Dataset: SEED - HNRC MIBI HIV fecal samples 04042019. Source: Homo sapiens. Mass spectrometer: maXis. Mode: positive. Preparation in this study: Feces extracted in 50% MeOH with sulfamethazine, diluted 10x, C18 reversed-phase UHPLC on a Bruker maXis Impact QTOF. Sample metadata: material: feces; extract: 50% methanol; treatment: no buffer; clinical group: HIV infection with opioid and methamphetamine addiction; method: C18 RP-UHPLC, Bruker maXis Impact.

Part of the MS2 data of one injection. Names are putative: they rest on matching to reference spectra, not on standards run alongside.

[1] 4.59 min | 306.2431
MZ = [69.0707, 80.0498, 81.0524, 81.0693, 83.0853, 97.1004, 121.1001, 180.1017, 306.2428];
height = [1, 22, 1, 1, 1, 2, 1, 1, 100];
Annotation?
The ion is C19H32NO2+.
Fragment ions: m/z 69.0707 C5H9+ | m/z 80.0498 C5H6N+ | m/z 83.0853 C6H11+ | m/z 97.1004 C7H13+ | m/z 306.2428 C19H32NO2+ (precursor)

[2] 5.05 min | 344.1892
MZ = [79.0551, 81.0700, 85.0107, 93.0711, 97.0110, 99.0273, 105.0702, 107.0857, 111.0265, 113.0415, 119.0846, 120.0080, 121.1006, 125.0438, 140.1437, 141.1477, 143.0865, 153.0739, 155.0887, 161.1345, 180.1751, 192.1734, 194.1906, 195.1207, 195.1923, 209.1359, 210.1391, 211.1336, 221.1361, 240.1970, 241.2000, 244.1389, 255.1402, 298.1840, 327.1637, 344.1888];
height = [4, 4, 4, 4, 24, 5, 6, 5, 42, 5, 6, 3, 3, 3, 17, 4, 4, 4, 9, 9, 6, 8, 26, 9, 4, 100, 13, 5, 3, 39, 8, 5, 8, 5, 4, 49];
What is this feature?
Ion formula probably C17H30NO4S+.
Fragment ions: m/z 81.0700 C6H9+ | m/z 97.0110 C5H5S+ | m/z 99.0273 C5H7S+ | m/z 105.0702 C8H9+ | m/z 107.0857 C8H11+ | m/z 111.0265 C6H7S+ | m/z 113.0415 C6H9S+ | m/z 140.1437 C9H18N+ | m/z 153.0739 C9H13S+ | m/z 155.0887 C9H15S+ | m/z 180.1751 C12H22N+ | m/z 194.1906 C13H24N+ | m/z 195.1207 C12H19S+ | m/z 209.1359 C13H21S+ | m/z 211.1336 C12H19O3+ | m/z 240.1970 C14H26NO2+ | m/z 298.1840 C16H28NO2S+ (loss of CH2O2) | m/z 344.1888 C17H30NO4S+ (precursor)

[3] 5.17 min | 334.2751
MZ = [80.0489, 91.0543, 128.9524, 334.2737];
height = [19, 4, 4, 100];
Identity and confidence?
The ion is C21H36NO2+.
Fragment ions: m/z 80.0489 C5H6N+ | m/z 91.0543 C7H7+ | m/z 334.2737 C21H36NO2+ (precursor)

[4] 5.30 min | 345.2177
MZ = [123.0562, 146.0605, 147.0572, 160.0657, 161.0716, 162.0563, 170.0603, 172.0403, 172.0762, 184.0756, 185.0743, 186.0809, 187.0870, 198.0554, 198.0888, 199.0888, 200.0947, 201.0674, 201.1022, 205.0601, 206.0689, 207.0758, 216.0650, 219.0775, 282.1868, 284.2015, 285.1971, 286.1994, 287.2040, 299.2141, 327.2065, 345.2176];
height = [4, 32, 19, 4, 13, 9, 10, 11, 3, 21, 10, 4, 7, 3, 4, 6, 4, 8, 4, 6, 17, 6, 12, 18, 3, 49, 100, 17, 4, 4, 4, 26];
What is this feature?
C20H29N2O3+; most likely C20H28N2O3 as [M+H]+. No structure assigned.
Fragment ions: m/z 123.0562 C6H7N2O+ | m/z 146.0605 C9H8NO+ | m/z 161.0716 C9H9N2O+ | m/z 170.0603 C11H8NO+ | m/z 172.0403 C10H6NO2+ | m/z 184.0756 C12H10NO+ | m/z 187.0870 C11H11N2O+ | m/z 201.1022 C12H13N2O+ | m/z 206.0689 C10H10N2O3+• | m/z 207.0758 C10H11N2O3+ | m/z 216.0650 C12H10NO3+ | m/z 219.0775 C11H11N2O3+ | m/z 284.2015 C19H26NO+ (loss of CH3NO2) | m/z 285.1971 C18H25N2O+ (loss of C2H4O2) | m/z 327.2065 C20H27N2O2+ (loss of H2O) | m/z 345.2176 C20H29N2O3+ (precursor)

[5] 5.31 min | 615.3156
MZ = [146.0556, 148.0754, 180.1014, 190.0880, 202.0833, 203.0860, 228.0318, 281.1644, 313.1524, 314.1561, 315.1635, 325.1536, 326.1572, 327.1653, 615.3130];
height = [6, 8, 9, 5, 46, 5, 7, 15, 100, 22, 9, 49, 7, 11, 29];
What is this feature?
C33H44N4NaO6+; most likely C33H44N4O6 as [M+Na]+. No structure assigned.
Fragment ions: m/z 146.0556 C4H8N3O3+ | m/z 148.0754 C9H10NO+ | m/z 180.1014 C10H14NO2+ | m/z 281.1644 C18H21N2O+ | m/z 315.1635 C11H24N4NaO5+ | m/z 325.1536 C17H22N2NaO3+ | m/z 327.1653 C12H24N4NaO5+ | m/z 615.3130 C33H44N4NaO6+ (precursor)
Chance of each structure for C33H44N4O6 [M+Na]+: Urobilinogen, CCC1=C(C)C(Cc2[nH]c(Cc3[nH]c(CC4NC(=O)C(C)=C4CC)c(C)c3CCC(=O)O)c(CCC(=O)O)c2C)NC1=O: 56% | CCC1=C(C)C(Cc2[nH]c(Cc3[nH]c(CC4NC(=O)C(CC)=C4C)c(C)c3CCC(=O)O)c(CCC(=O)O)c2C)NC1=O: 16% | other: 28%

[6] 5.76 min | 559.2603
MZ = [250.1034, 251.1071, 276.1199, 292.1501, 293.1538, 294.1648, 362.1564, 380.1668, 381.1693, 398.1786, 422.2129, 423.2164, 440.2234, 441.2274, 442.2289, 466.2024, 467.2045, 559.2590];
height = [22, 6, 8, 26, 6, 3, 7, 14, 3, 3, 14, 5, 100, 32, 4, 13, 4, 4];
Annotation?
C33H36FN2O5+; most likely C33H35FN2O5 as [M+H]+. No structure assigned. Class: Pyrroles.
Fragment ions: m/z 250.1034 C17H13FN+ | m/z 276.1199 C19H15FN+ | m/z 292.1501 C20H19FN+ | m/z 362.1564 C23H21FNO2+ | m/z 559.2590 C33H36FN2O5+ (precursor)

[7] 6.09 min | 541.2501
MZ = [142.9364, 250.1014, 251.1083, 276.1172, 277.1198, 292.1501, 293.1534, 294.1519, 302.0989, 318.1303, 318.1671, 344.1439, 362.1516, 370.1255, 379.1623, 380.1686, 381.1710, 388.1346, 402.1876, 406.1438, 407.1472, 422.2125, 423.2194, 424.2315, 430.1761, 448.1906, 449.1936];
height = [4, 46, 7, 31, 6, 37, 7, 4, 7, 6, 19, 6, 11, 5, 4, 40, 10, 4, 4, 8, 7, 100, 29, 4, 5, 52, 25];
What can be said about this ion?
The ion is C33H34FN2O4+.
Fragment ions: m/z 250.1014 C14H15FO3+• | m/z 251.1083 C14H16FO3+ | m/z 276.1172 C16H17FO3+• | m/z 292.1501 C20H19FN+ | m/z 302.0989 C20H13FNO+ | m/z 318.1303 C21H17FNO+ | m/z 318.1671 C22H21FN+ | m/z 362.1516 C23H22O4+• | m/z 370.1255 C24H17FNO2+ | m/z 379.1623 C26H20FN2+ | m/z 380.1686 C26H21FN2+•

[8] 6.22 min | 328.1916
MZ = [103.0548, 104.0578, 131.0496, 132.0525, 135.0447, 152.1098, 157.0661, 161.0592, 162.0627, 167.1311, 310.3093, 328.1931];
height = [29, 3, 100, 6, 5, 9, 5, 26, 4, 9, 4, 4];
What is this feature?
The ion is C20H26NO3+. Class: Benzodioxoles.
Fragment ions: m/z 103.0548 C8H7+ | m/z 131.0496 C9H7O+ | m/z 135.0447 C8H7O2+ | m/z 161.0592 C10H9O2+ | m/z 328.1931 C20H26NO3+ (precursor)

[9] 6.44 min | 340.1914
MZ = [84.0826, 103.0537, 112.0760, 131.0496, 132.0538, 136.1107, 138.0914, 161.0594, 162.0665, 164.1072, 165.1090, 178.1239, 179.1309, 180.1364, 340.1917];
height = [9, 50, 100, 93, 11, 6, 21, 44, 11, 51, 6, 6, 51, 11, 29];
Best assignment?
The ion is C21H26NO3+.
Fragment ions: m/z 103.0537 C8H7+ | m/z 112.0760 C6H10NO+ | m/z 131.0496 C9H7O+ | m/z 138.0914 C8H12NO+ | m/z 161.0594 C10H9O2+ | m/z 164.1072 C10H14NO+ | m/z 178.1239 C11H16NO+ | m/z 179.1309 C11H17NO+• | m/z 340.1917 C21H26NO3+ (precursor)

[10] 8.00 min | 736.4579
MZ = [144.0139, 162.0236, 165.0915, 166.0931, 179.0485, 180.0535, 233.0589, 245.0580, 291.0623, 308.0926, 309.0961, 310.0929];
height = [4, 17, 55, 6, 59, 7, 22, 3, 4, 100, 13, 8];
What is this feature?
The ion is C39H66N3O8S+.
Fragment ions: m/z 144.0139 CH6NO7+ | m/z 165.0915 C10H13O2+ | m/z 233.0589 C8H13N2O4S+ | m/z 291.0623 C13H11N2O6+ | m/z 310.0929 C14H16NO7+

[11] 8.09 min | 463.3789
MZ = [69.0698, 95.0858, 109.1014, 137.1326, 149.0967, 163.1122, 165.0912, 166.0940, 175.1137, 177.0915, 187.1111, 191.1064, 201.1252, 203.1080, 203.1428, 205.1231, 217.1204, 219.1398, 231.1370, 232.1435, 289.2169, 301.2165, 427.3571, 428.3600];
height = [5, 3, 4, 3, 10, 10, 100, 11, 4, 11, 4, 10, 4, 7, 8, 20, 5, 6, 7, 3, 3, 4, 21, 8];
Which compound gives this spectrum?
C29H51O4+; most likely C29H50O4 as [M+H]+. No structure assigned.
Fragment ions: m/z 69.0698 C5H9+ | m/z 149.0967 C10H13O+ | m/z 163.1122 C11H15O+ | m/z 165.0912 C10H13O2+ | m/z 177.0915 C11H13O2+ | m/z 187.1111 C13H15O+ | m/z 191.1064 C12H15O2+ | m/z 203.1428 C14H19O+ | m/z 205.1231 C13H17O2+ | m/z 427.3571 C29H47O2+ (loss of 2 H2O)
Chance of each structure for C29H50O4 [M+H]+: Cc1c(C)c2c(c(C)c1O)CCC(C)(CCCC(C)CCCC(C)(O)CCCC(C)(C)O)O2: 22% | Cc1c(C)c2c(c(C)c1O)CCC(C)(CCCC(C)CC(O)CC(C)CCCC(C)(C)O)O2: 5% | CC1=C(C)C(=O)C(CCC(C)(O)CCCC(C)CCCC(C)CCCC(C)CO)=C(C)C1=O: 4% | other: 69%

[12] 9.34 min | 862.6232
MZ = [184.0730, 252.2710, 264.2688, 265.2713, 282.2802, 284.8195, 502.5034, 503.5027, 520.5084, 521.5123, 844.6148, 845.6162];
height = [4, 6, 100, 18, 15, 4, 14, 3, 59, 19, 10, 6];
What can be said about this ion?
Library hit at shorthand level: Hex2Cer 18:1;O2/16:0 | C46H87NO13 | [M+H]+. Compound class: dihexosylceramide.
Fragment ions: m/z 264.2688 C18H34N+ | m/z 282.2802 C18H36NO+ | m/z 520.5084 C34H66NO2+ | m/z 844.6148 C46H86NO12+ (loss of H2O)

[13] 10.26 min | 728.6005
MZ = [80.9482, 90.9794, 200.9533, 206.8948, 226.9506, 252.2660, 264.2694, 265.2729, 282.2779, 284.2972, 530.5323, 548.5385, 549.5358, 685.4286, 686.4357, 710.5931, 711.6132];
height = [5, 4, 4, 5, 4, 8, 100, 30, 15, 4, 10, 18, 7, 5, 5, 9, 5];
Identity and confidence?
Fragments are those of a hexosylceramide. Mass fits HexCer 18:1;O2/18:0, C42H81NO8, as [M+H]+. Double-bond positions are not determined.
Fragment ions: m/z 264.2694 C18H34N+ | m/z 530.5323 C36H68NO+ | m/z 548.5385 C36H70NO2+ | m/z 710.5931 C42H80NO7+ (loss of H2O)
